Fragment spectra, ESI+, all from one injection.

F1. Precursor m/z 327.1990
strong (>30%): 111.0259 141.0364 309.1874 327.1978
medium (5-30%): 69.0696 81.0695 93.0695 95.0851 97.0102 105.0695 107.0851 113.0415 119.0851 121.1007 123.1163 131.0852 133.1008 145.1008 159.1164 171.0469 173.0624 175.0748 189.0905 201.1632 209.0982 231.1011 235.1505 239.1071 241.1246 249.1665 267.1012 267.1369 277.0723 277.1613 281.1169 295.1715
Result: Ion formula C18H31O3S+; adduct and structure open. (p = 0.97). RT = 4.6 min

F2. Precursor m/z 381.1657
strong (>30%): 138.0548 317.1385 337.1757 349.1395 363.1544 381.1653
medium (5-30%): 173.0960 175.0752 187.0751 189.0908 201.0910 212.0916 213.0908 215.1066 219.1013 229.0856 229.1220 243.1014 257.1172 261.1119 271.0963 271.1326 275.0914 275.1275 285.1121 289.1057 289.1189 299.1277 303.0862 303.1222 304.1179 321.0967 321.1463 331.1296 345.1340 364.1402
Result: Fragments: 363.1544 C18H23N2O6+, 337.1757 C17H25N2O5+. Ion formula probably C18H25N2O7+. (p = 0.75). RT = 4.8 min

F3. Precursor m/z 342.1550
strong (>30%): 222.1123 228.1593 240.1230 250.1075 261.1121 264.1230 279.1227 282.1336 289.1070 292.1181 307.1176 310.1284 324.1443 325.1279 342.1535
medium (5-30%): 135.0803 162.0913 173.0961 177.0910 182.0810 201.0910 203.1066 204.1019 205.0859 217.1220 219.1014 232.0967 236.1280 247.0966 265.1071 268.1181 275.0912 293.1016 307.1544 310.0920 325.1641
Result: Ion formula C16H24NO7+; adduct and structure open. (p = 1.00). RT = 4.5 min

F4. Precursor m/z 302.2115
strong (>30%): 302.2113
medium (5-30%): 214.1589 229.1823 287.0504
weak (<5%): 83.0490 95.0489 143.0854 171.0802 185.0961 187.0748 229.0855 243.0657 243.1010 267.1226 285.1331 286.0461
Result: Not annotated. RT = 4.6 min

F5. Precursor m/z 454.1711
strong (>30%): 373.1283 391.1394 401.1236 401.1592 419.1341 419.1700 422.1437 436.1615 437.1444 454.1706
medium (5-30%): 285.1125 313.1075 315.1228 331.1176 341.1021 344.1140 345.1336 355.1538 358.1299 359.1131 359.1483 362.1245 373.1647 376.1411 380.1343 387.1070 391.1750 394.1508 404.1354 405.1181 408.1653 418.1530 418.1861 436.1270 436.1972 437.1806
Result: Ion formula C21H28NO10+; adduct and structure open. (p = 0.92). RT = 4.6 min

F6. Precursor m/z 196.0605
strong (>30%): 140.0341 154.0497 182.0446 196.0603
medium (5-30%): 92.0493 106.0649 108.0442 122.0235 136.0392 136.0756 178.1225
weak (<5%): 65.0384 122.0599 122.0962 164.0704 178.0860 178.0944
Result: Peaks explained: 182.0446 C8H8NO4+, 154.0497 C7H8NO3+, 140.0341 C6H6NO3+. C9H10NO4+; most likely C9H9NO4 as [M+H]+. No structure assigned. Class: Pyridines and derivatives. (p = 0.97). RT = 4.5 min.
Possible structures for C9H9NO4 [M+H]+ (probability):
COC(=O)c1cccc(C(=O)OC)n1 20%
none of these 80%

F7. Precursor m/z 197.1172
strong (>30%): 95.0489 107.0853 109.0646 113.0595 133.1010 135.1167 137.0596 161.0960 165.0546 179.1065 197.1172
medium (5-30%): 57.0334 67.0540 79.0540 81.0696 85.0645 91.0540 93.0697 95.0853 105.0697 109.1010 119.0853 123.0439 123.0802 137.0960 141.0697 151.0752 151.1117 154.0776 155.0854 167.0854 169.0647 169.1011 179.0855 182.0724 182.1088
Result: Peaks explained: 179.1065 C11H15O2+, 133.1010 C10H13+, 113.0595 C6H9O2+, 107.0853 C8H11+. C11H16O3, [M+H]+: Loliolide or an isomer (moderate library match). CC1(C)CC(O)CC2(C)OC(=O)C=C12. RT = 4.9 min

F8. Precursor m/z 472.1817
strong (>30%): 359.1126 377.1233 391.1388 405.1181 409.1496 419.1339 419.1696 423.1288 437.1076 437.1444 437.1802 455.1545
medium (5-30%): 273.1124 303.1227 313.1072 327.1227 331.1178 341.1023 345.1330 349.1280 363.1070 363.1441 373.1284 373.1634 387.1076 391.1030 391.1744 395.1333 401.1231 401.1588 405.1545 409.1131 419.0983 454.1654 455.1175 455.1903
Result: Unassigned. RT = 4.5 min

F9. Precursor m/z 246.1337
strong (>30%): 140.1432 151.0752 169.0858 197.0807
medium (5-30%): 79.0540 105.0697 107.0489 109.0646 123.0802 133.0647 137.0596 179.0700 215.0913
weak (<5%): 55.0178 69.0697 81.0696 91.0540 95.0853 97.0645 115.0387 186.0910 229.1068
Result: Ion formula C11H20NO5+; adduct and structure open. (p = 1.00). RT = 4.4 min

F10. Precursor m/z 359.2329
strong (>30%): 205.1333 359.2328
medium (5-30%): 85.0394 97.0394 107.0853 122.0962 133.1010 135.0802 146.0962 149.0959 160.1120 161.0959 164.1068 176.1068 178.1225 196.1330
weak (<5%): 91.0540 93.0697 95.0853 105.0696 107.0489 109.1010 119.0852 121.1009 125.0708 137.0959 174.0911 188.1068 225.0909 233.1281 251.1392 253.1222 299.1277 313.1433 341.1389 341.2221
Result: Ion formula C21H31N2O3+; adduct and structure open. (p = 0.93). RT = 4.7 min

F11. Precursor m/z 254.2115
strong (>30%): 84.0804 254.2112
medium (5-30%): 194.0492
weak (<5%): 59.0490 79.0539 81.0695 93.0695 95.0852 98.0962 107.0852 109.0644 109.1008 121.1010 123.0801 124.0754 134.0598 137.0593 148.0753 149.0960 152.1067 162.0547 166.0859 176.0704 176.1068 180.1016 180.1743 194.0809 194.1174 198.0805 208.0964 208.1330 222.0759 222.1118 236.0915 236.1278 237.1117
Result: Ion formula C15H28NO2+; adduct and structure open. (p = 0.91). RT = 4.4 min

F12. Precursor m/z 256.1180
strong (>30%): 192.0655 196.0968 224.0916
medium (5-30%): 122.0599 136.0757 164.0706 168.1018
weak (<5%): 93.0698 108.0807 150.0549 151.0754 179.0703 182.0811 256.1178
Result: Fragments: 224.0916 C11H14NO4+, 192.0655 C10H10NO3+. Ion formula C12H18NO5+; adduct and structure open. (p = 1.00). RT = 4.5 min

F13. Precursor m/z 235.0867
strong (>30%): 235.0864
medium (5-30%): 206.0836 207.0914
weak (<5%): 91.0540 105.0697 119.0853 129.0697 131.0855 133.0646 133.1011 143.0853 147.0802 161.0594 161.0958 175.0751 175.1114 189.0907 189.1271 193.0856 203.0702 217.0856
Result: C15H11N2O+; most likely C15H10N2O as [M+H]+. No structure assigned. (p = 0.98). RT = 4.8 min

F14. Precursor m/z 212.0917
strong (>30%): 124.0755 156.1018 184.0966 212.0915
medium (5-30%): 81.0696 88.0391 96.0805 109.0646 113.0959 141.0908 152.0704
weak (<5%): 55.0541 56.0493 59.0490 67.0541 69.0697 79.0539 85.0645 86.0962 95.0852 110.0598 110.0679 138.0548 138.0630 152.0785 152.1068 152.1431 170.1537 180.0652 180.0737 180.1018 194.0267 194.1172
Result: Main product ions: 184.0966 C9H14NO3+, 156.1018 C8H14NO2+, 124.0755 C7H10NO+. Ion formula C10H14NO4+; adduct and structure open. (p = 0.99). RT = 4.6 min

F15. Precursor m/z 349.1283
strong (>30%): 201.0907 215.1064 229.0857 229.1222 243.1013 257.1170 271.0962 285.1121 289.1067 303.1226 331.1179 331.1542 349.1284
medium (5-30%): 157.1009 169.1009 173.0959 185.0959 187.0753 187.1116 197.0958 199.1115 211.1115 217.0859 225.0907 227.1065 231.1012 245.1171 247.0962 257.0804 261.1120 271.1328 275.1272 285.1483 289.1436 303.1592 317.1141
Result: Peaks explained: 303.1226 C17H19O5+, 289.1067 C16H17O5+, 271.0962 C16H15O4+, 243.1013 C15H15O3+. Ion formula C18H21O7+; adduct and structure open. Possibly formed in the source. (p = 1.00). RT = 4.9 min

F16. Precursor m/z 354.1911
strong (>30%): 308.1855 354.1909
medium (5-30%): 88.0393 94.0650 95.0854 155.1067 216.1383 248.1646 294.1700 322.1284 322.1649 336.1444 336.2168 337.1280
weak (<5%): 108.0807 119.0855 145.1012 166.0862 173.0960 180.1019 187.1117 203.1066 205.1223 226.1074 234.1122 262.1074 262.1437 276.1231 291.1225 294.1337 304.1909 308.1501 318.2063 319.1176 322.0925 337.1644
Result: Fragments: 308.1855 C17H26NO4+, 294.1700 C16H24NO4+, 95.0854 C7H11+, 88.0393 C3H6NO2+. Ion formula C18H28NO6+; adduct and structure open. (p = 0.99). RT = 4.9 min

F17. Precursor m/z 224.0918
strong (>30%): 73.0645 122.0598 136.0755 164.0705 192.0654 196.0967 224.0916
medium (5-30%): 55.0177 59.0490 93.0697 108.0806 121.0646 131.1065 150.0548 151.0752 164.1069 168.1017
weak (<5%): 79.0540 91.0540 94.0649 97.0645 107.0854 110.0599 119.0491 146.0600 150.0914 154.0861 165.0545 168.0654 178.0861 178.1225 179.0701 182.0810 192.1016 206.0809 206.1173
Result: Fragment formulas: 192.0654 C10H10NO3+, 73.0645 C4H9O+. Ion formula C11H14NO4+; adduct and structure open. (p = 1.00). RT = 4.5 min

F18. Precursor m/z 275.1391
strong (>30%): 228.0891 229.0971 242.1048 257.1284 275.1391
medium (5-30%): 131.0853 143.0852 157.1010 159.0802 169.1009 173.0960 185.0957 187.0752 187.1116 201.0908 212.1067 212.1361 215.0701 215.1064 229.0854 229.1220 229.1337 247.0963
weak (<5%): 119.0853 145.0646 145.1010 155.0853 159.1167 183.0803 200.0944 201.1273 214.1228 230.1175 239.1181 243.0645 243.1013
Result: Main product ions: 257.1284 C15H17N2O2+, 229.0971 C13H13N2O2+. C15H19N2O3+; most likely C15H18N2O3 as [M+H]+. No structure assigned. (p = 0.87). RT = 4.4 min

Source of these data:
MS platform: Orbitrap Fusion Lumos
This injection: method: positive mode, MS2, Orbitrap Fusion Lumos; material: algal extract mixed with marine dissolved organic matter
Study: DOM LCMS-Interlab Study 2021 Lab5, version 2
